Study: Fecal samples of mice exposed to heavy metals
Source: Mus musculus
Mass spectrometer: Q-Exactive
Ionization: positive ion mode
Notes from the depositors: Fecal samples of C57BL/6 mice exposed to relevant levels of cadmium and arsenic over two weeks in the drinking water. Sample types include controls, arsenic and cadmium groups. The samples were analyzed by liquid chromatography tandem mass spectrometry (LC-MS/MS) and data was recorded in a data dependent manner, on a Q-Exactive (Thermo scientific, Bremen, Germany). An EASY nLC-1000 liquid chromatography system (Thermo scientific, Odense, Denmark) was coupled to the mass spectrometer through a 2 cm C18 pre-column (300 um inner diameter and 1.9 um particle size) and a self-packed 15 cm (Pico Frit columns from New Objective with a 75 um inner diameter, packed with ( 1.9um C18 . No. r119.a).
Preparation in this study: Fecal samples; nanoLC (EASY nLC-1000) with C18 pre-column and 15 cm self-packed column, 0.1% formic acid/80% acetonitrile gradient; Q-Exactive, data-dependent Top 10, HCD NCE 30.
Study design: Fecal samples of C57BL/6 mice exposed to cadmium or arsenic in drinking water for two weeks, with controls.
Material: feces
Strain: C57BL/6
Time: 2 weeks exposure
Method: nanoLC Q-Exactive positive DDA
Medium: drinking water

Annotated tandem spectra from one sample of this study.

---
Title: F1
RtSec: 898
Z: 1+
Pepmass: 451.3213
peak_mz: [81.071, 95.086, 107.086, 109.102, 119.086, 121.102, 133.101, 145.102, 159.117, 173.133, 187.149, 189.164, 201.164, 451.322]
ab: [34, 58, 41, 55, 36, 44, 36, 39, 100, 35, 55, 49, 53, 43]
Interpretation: The ion is C30H43O3+.
Fragment ions: 451.322: C30H43O3+ (precursor); 201.164: C15H21+; 189.164: C14H21+; 187.149: C14H19+; 173.133: C13H17+; 159.117: C12H15+; 145.102: C11H13+; 133.101: C10H13+; 121.102: C9H13+; 119.086: C9H11+; 109.102: C8H13+; 107.086: C8H11+; 95.086: C7H11+; 81.071: C6H9+

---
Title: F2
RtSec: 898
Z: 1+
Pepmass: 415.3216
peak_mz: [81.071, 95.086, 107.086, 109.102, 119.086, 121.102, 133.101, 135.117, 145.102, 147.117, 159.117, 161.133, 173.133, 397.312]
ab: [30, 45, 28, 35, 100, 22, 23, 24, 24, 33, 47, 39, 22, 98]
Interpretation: The ion is C27H43O3+.
Fragment ions: 397.312: C27H41O2+; 173.133: C13H17+; 161.133: C12H17+; 159.117: C12H15+; 147.117: C11H15+; 145.102: C11H13+; 135.117: C10H15+; 133.101: C10H13+; 121.102: C9H13+; 119.086: C9H11+; 109.102: C8H13+; 107.086: C8H11+; 95.086: C7H11+; 81.071: C6H9+

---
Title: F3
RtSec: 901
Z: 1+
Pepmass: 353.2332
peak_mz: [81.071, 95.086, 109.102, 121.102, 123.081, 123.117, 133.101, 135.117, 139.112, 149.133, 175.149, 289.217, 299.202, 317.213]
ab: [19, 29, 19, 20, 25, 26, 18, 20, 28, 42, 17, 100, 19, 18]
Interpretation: C20H33O5+; most likely C20H32O5 as [M+H]+. No structure assigned.
Fragment ions: 317.213: C20H29O3+; 299.202: C20H27O2+; 289.217: C19H29O2+; 175.149: C13H19+; 149.133: C11H17+; 139.112: C9H15O+; 135.117: C10H15+; 133.101: C10H13+; 123.117: C9H15+; 123.081: C8H11O+; 121.102: C9H13+; 109.102: C8H13+; 95.086: C7H11+; 81.071: C6H9+

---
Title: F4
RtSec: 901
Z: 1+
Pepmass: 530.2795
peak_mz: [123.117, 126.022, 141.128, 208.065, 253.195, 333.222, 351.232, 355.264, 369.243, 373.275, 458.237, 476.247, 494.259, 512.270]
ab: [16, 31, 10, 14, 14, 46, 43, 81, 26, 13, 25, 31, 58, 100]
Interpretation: C26H44NO8S+; most likely C26H43NO8S as [M+H]+. No structure assigned.
Possible structures for C26H43NO8S [M+H]+ (probability): CC(C=CC(=O)NCCS(=O)(=O)O)C1CCC2C3C(O)C(O)C4CC(O)CCC4(C)C3CC(O)C12C: 10%; other: 90%
Fragment ions: 512.270: C26H42NO7S+; 494.259: C26H40NO6S+; 476.247: C26H38NO5S+; 458.237: C26H36NO4S+; 373.275: C24H37O3+; 369.243: C24H33O3+; 355.264: C24H35O2+; 351.232: C24H31O2+; 333.222: C24H29O+; 253.195: C19H25+; 208.065: C7H14NO4S+; 141.128: C9H17O+; 126.022: C2H8NO3S+; 123.117: C9H15+

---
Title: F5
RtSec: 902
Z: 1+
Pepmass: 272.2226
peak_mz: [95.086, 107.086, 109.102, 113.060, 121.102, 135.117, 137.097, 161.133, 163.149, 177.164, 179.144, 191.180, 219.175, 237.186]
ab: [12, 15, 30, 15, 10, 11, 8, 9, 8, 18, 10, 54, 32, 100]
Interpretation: C15H30NO3+; most likely C15H26O3 as [M+NH4]+. No structure assigned.
Fragment ions: 237.186: C15H25O2+; 219.175: C15H23O+; 191.180: C14H23+; 179.144: C12H19O+; 177.164: C13H21+; 163.149: C12H19+; 161.133: C12H17+; 137.097: C9H13O+; 135.117: C10H15+; 121.102: C9H13+; 113.060: C6H9O2+; 109.102: C8H13+; 107.086: C8H11+; 95.086: C7H11+

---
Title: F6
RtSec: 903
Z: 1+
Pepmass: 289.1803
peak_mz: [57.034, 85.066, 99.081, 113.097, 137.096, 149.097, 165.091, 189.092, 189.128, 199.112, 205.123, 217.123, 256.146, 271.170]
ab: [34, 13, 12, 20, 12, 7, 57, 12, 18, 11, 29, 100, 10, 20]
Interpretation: The ion is C18H25O3+.
Fragment ions: 271.170: C18H23O2+; 217.123: C14H17O2+; 205.123: C13H17O2+; 199.112: C14H15O+; 189.128: C13H17O+; 189.092: C12H13O2+; 165.091: C10H13O2+; 149.097: C10H13O+; 137.096: C9H13O+; 113.097: C7H13O+; 99.081: C6H11O+; 85.066: C5H9O+; 57.034: C3H5O+

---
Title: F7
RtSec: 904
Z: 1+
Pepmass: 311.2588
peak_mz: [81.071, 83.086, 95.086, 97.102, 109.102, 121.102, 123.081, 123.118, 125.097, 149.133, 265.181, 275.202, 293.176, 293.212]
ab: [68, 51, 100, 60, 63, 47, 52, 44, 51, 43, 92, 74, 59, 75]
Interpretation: The ion is C19H35O3+.
Fragment ions: 149.133: C11H17+; 125.097: C8H13O+; 123.118: C9H15+; 123.081: C8H11O+; 121.102: C9H13+; 109.102: C8H13+; 97.102: C7H13+; 95.086: C7H11+; 83.086: C6H11+; 81.071: C6H9+

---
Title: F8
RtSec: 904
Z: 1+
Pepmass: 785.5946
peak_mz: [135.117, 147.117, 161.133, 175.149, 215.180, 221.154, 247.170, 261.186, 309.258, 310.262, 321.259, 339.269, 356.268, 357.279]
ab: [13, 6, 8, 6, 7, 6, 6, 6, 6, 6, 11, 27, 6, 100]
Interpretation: The ion is C48H81O8+.
Possible structures for C24H40O4 [2M+H]+ (probability): Deoxycholic acid, CC(CCC(=O)O)C1CCC2C3CCC4CC(O)CCC4(C)C3CC(O)C12C: 30%; ChenoDeoxyCholic acid, CC(CCC(=O)O)C1CCC2C3C(O)CC4CC(O)CCC4(C)C3CCC12C: 14%; Hyodeoxycholic acid, CC(CCC(=O)O)C1CCC2C3CC(O)C4CC(O)CCC4(C)C3CCC12C: 7%; 1beta,3alpha-Dihydroxy-5beta-cholan-24-oic Acid, CC(CCC(=O)O)C1CCC2C3CCC4CC(O)CC(O)C4(C)C3CCC12C: 4%; CC(CCC(=O)O)C1CCC2C3CCC4CC(O)CCC4(C)C3C(O)CC12C: 4%; other: 41%
Fragment ions: 357.279: C24H37O2+; 339.269: C24H35O+; 321.259: C24H33+; 309.258: C23H33+; 261.186: C17H25O2+; 247.170: C16H23O2+; 221.154: C14H21O2+; 215.180: C16H23+; 175.149: C13H19+; 161.133: C12H17+; 147.117: C11H15+; 135.117: C10H15+

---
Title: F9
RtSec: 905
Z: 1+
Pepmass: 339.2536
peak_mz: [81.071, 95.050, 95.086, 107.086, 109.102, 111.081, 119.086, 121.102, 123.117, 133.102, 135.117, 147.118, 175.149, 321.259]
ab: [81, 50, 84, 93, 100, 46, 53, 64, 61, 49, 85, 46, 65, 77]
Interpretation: C20H35O4+; most likely C20H34O4 as [M+H]+. No structure assigned.
Fragment ions: 175.149: C13H19+; 147.118: C11H15+; 135.117: C10H15+; 133.102: C10H13+; 123.117: C9H15+; 121.102: C9H13+; 119.086: C9H11+; 111.081: C7H11O+; 109.102: C8H13+; 107.086: C8H11+; 95.086: C7H11+; 95.050: C6H7O+; 81.071: C6H9+

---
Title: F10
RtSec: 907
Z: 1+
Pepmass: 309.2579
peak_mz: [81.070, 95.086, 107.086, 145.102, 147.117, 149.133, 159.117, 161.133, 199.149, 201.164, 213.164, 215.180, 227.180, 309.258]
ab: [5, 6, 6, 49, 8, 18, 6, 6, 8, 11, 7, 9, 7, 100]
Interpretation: The ion is C23H33+. Possibly formed in the source.
Fragment ions: 309.258: C23H33+ (precursor); 227.180: C17H23+; 215.180: C16H23+; 213.164: C16H21+; 201.164: C15H21+; 199.149: C15H19+; 161.133: C12H17+; 159.117: C12H15+; 149.133: C11H17+; 147.117: C11H15+; 145.102: C11H13+; 107.086: C8H11+; 95.086: C7H11+; 81.070: C6H9+

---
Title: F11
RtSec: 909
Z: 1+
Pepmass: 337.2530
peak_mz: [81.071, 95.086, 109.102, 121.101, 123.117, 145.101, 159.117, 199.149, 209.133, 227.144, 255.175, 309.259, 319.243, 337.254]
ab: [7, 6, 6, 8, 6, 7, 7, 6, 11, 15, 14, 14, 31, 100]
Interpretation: The ion is C24H33O+. Possibly formed in the source.
Fragment ions: 337.254: C24H33O+ (precursor); 319.243: C24H31+; 309.259: C23H33+; 255.175: C18H23O+; 227.144: C16H19O+; 209.133: C16H17+; 199.149: C15H19+; 159.117: C12H15+; 145.101: C11H13+; 123.117: C9H15+; 121.101: C9H13+; 109.102: C8H13+; 95.086: C7H11+; 81.071: C6H9+

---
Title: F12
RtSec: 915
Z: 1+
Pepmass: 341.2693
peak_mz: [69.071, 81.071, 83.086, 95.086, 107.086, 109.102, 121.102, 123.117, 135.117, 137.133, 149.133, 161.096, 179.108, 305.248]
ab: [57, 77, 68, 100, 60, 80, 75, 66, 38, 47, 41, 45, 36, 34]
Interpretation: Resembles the [M+H]+ spectrum of FA 18:2;O (m/z 297.2424); the precursor differs by +C2H4O. (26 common, 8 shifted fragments) Likely C20H36O4, observed as [M+H]+. The link is tentative.
Fragment ions: 305.248: C20H33O2+; 179.108: C11H15O2+; 149.133: C11H17+; 137.133: C10H17+; 135.117: C10H15+; 123.117: C9H15+; 121.102: C9H13+; 109.102: C8H13+; 107.086: C8H11+; 95.086: C7H11+; 83.086: C6H11+; 81.071: C6H9+; 69.071: C5H9+

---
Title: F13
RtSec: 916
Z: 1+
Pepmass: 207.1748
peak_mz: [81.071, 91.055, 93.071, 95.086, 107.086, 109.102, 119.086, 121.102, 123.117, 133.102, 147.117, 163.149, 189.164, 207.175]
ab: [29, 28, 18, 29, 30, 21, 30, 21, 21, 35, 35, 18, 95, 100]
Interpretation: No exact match. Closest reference: b-Caryophyllene oxide, C=C1CCC2OC2(C)CCC2C1CC2(C)C ([M+H]+ 221.1900), shifted by -14.0157 (-CH2). (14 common, 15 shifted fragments) So [M+H]+ of C14H22O. Reads as one CH2 fewer (demethylated form or lower homolog). The formula is firmer than the structure.
Fragment ions: 207.175: C14H23O+ (precursor); 189.164: C14H21+; 163.149: C12H19+; 147.117: C11H15+; 133.102: C10H13+; 123.117: C9H15+; 121.102: C9H13+; 119.086: C9H11+; 109.102: C8H13+; 107.086: C8H11+; 95.086: C7H11+; 93.071: C7H9+; 91.055: C7H7+; 81.071: C6H9+

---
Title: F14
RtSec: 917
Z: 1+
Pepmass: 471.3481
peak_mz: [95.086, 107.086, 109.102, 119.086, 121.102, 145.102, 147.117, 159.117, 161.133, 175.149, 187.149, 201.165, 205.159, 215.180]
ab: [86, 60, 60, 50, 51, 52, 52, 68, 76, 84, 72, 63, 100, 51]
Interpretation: C30H47O4+; most likely C30H46O4 as [M+H]+. No structure assigned.
Possible structures for C30H46O4 [M+H]+ (probability): C=C(C)C1CCC2(C(=O)O)CCC3(C)C(CCC4C5(C)CCC(=O)C(C)(C)C5C(O)CC43C)C12: 9%; Gypsogenin, CC1(C)CCC2(C(=O)O)CCC3(C)C(=CCC4C5(C)CCC(O)C(C)(C=O)C5CCC43C)C2C1: 7%; other: 84%
Fragment ions: 215.180: C16H23+; 205.159: C14H21O+; 201.165: C15H21+; 187.149: C14H19+; 175.149: C13H19+; 161.133: C12H17+; 159.117: C12H15+; 147.117: C11H15+; 145.102: C11H13+; 121.102: C9H13+; 119.086: C9H11+; 109.102: C8H13+; 107.086: C8H11+; 95.086: C7H11+

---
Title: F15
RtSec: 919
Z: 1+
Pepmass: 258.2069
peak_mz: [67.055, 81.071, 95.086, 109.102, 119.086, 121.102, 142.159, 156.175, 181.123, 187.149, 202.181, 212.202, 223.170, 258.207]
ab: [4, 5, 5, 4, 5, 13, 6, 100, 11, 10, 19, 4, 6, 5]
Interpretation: C14H28NO3+; most likely C14H27NO3 as [M+H]+. No structure assigned.
Possible structures for C14H27NO3 [M+H]+ (probability): CCCCCCCCCC(NC(=O)CC)C(=O)O (in silico): 13%; other: 87%
Fragment ions: 258.207: C14H28NO3+ (precursor); 223.170: C14H23O2+; 202.181: C11H24NO2+; 187.149: C14H19+; 181.123: C11H17O2+; 156.175: C10H22N+; 142.159: C9H20N+; 121.102: C9H13+; 119.086: C9H11+; 109.102: C8H13+; 95.086: C7H11+; 81.071: C6H9+

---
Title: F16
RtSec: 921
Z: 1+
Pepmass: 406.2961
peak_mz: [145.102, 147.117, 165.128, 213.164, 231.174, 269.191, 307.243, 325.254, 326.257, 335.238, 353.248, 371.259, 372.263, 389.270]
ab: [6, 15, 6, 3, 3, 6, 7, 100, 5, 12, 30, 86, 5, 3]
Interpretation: The ion is C24H40NO4+. Class: Steroids and steroid derivatives.
Fragment ions: 371.259: C24H35O3+; 353.248: C24H33O2+; 335.238: C24H31O+; 325.254: C23H33O+; 307.243: C23H31+; 165.128: C11H17O+; 147.117: C11H15+; 145.102: C11H13+

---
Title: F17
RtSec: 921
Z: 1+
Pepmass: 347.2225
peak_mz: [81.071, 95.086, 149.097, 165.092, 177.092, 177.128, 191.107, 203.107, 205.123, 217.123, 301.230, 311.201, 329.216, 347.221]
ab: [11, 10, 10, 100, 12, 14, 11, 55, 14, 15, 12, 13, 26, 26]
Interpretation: C21H31O4+; most likely C21H30O4 as [M+H]+. No structure assigned.
Possible structures for C21H30O4 [M+H]+ (probability): Cc1c(C)c2c(c(C)c1O)C=CC(C)(CCCC(C)CCC(=O)O)O2 (in silico): 13%; other: 87%
Fragment ions: 347.221: C21H31O4+ (precursor); 311.201: C21H27O2+; 217.123: C14H17O2+; 205.123: C13H17O2+; 203.107: C13H15O2+; 191.107: C12H15O2+; 177.128: C12H17O+; 177.092: C11H13O2+; 165.092: C10H13O2+; 149.097: C10H13O+; 95.086: C7H11+; 81.071: C6H9+

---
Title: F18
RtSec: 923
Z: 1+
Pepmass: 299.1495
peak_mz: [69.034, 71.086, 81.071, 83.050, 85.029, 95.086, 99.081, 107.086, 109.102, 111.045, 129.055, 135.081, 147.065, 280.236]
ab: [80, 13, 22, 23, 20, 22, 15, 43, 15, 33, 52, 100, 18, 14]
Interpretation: The ion is C15H23O6+. This ion alone may not settle the call.
Fragment ions: 147.065: C6H11O4+; 135.081: C9H11O+; 129.055: C6H9O3+; 111.045: C6H7O2+; 109.102: C8H13+; 107.086: C8H11+; 99.081: C6H11O+; 95.086: C7H11+; 85.029: C4H5O2+; 83.050: C5H7O+; 81.071: C6H9+; 71.086: C5H11+; 69.034: C4H5O+

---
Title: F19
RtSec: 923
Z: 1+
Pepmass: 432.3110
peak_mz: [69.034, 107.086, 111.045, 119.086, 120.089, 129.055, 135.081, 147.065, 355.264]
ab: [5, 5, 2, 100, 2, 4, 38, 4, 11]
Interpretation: The ion is C26H42NO4+.
Fragment ions: 355.264: C24H35O2+; 135.081: C9H11O+; 129.055: C6H9O3+; 119.086: C9H11+; 107.086: C8H11+; 69.034: C4H5O+

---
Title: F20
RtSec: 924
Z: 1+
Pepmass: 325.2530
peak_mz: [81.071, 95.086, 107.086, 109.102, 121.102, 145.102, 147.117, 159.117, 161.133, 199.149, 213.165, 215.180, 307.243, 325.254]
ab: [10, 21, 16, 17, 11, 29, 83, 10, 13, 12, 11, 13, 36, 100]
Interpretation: The ion is C23H33O+. Possibly an in-source product of F16.
Fragment ions: 325.254: C23H33O+ (precursor); 307.243: C23H31+; 215.180: C16H23+; 213.165: C16H21+; 199.149: C15H19+; 161.133: C12H17+; 159.117: C12H15+; 147.117: C11H15+; 145.102: C11H13+; 121.102: C9H13+; 109.102: C8H13+; 107.086: C8H11+; 95.086: C7H11+; 81.071: C6H9+

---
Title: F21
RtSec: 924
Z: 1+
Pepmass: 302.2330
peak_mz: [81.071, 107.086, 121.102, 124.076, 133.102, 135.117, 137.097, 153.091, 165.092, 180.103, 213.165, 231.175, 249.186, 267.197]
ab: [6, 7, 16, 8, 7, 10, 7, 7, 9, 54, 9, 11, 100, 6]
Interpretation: C16H32NO4+; most likely C16H28O4 as [M+NH4]+. No structure assigned.
Fragment ions: 267.197: C16H27O3+; 249.186: C16H25O2+; 231.175: C16H23O+; 213.165: C16H21+; 165.092: C10H13O2+; 153.091: C9H13O2+; 137.097: C9H13O+; 135.117: C10H15+; 133.102: C10H13+; 121.102: C9H13+; 107.086: C8H11+; 81.071: C6H9+

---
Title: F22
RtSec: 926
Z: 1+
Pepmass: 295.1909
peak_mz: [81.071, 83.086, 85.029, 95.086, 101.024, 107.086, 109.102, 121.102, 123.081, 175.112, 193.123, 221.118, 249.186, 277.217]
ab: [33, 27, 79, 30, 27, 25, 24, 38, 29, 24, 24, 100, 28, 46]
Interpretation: The ion is C17H27O4+.
Fragment ions: 249.186: C16H25O2+; 221.118: C13H17O3+; 193.123: C12H17O2+; 175.112: C12H15O+; 123.081: C8H11O+; 121.102: C9H13+; 109.102: C8H13+; 107.086: C8H11+; 101.024: C4H5O3+; 95.086: C7H11+; 85.029: C4H5O2+; 83.086: C6H11+; 81.071: C6H9+

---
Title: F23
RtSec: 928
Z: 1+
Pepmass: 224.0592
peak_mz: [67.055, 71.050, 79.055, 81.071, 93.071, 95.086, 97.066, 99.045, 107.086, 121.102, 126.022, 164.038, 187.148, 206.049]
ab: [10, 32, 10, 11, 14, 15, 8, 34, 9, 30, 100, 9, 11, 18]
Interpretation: C7H14NO5S+; most likely C7H13NO5S as [M+H]+. No structure assigned.
Possible structures for C7H13NO5S [M+H]+ (probability): 2-(4-oxopentanoylamino)ethanesulfonic acid, CC(=O)CCC(=O)NCCS(=O)(=O)O (in silico): 13%; other: 87%
Fragment ions: 206.049: C7H12NO4S+; 164.038: C5H10NO3S+; 126.022: C2H8NO3S+; 99.045: C5H7O2+; 97.066: C6H9O+; 95.086: C7H11+; 93.071: C7H9+; 81.071: C6H9+; 79.055: C6H7+; 71.050: C4H7O+; 67.055: C5H7+

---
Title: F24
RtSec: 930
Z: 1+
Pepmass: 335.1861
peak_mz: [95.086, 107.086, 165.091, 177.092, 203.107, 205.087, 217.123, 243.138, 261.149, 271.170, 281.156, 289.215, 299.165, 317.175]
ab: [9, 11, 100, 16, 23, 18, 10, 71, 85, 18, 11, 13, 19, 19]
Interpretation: The ion is C19H27O5+. Class: Benzopyrans.
Fragment ions: 317.175: C19H25O4+; 299.165: C19H23O3+; 281.156: C19H21O2+; 271.170: C18H23O2+; 261.149: C16H21O3+; 243.138: C16H19O2+; 217.123: C14H17O2+; 205.087: C12H13O3+; 203.107: C13H15O2+; 177.092: C11H13O2+; 165.091: C10H13O2+; 107.086: C8H11+; 95.086: C7H11+

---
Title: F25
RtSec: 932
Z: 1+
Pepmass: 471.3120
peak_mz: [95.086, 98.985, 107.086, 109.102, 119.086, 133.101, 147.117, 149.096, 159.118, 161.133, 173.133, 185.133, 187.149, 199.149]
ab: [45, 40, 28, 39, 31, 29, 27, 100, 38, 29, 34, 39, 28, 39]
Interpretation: The ion is C29H43O5+.
Fragment ions: 199.149: C15H19+; 187.149: C14H19+; 185.133: C14H17+; 173.133: C13H17+; 161.133: C12H17+; 159.118: C12H15+; 149.096: C10H13O+; 147.117: C11H15+; 133.101: C10H13+; 119.086: C9H11+; 109.102: C8H13+; 107.086: C8H11+; 95.086: C7H11+

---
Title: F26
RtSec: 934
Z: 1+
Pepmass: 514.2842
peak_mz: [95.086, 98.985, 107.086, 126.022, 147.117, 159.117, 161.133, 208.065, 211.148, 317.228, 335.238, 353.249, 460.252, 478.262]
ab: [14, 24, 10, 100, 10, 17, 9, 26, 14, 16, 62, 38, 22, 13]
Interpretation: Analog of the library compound (CC(CCC(=O)NCCS(=O)(=O)O)C1CCC2C3C=CC4CC(=O)CCC4(C)C3CC(O)C12C); mass difference +18.0106, +H2O. (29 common, 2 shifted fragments) That gives C26H44NO7S+. Treat the relationship as a lead only.
Fragment ions: 478.262: C26H40NO5S+; 460.252: C26H38NO4S+; 353.249: C24H33O2+; 335.238: C24H31O+; 317.228: C24H29+; 211.148: C16H19+; 208.065: C7H14NO4S+; 159.117: C12H15+; 147.117: C11H15+; 126.022: C2H8NO3S+; 107.086: C8H11+; 95.086: C7H11+

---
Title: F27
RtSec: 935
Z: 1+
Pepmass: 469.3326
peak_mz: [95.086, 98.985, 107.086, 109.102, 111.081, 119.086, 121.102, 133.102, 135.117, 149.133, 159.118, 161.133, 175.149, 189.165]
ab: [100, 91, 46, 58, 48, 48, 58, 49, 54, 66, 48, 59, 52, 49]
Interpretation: The ion is C30H45O4+.
Fragment ions: 189.165: C14H21+; 175.149: C13H19+; 161.133: C12H17+; 159.118: C12H15+; 149.133: C11H17+; 135.117: C10H15+; 133.102: C10H13+; 121.102: C9H13+; 119.086: C9H11+; 111.081: C7H11O+; 109.102: C8H13+; 107.086: C8H11+; 95.086: C7H11+

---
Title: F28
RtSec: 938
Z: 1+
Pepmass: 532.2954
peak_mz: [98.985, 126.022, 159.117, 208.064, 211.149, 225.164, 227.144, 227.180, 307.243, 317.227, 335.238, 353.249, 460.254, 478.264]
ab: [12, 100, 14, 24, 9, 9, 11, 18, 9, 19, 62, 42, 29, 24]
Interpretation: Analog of Taurocholic acid (CC(CCC(O)=NCCS(=O)(=O)O)C1CCC2C3C(O)CC4CC(O)CCC4(C)C3CC(O)C12C); mass difference +15.9949, +O. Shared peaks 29, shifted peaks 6. Likely C26H45NO8S, observed as [M+H]+. The formula is firmer than the structure.
Fragment ions: 478.264: C26H40NO5S+; 353.249: C24H33O2+; 335.238: C24H31O+; 227.180: C17H23+; 227.144: C16H19O+; 225.164: C17H21+; 211.149: C16H19+; 208.064: C7H14NO4S+; 159.117: C12H15+; 126.022: C2H8NO3S+

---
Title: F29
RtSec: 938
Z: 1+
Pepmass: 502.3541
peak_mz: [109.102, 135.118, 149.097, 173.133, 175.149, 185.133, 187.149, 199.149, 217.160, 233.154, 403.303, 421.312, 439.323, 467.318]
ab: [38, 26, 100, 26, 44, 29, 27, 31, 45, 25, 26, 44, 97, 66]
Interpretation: The ion is C30H48NO5+.
Fragment ions: 467.318: C30H43O4+; 439.323: C29H43O3+; 421.312: C29H41O2+; 403.303: C29H39O+; 233.154: C15H21O2+; 217.160: C15H21O+; 199.149: C15H19+; 187.149: C14H19+; 185.133: C14H17+; 175.149: C13H19+; 173.133: C13H17+; 149.097: C10H13O+; 135.118: C10H15+; 109.102: C8H13+

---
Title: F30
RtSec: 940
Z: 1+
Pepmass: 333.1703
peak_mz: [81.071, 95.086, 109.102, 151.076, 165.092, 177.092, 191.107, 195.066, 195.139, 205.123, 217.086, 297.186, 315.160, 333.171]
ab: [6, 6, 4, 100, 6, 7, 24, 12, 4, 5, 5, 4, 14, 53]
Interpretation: The ion is C19H25O5+.
Fragment ions: 333.171: C19H25O5+ (precursor); 315.160: C19H23O4+; 217.086: C13H13O3+; 205.123: C13H17O2+; 195.139: C12H19O2+; 195.066: C10H11O4+; 191.107: C12H15O2+; 177.092: C11H13O2+; 165.092: C10H13O2+; 151.076: C9H11O2+; 109.102: C8H13+; 95.086: C7H11+; 81.071: C6H9+
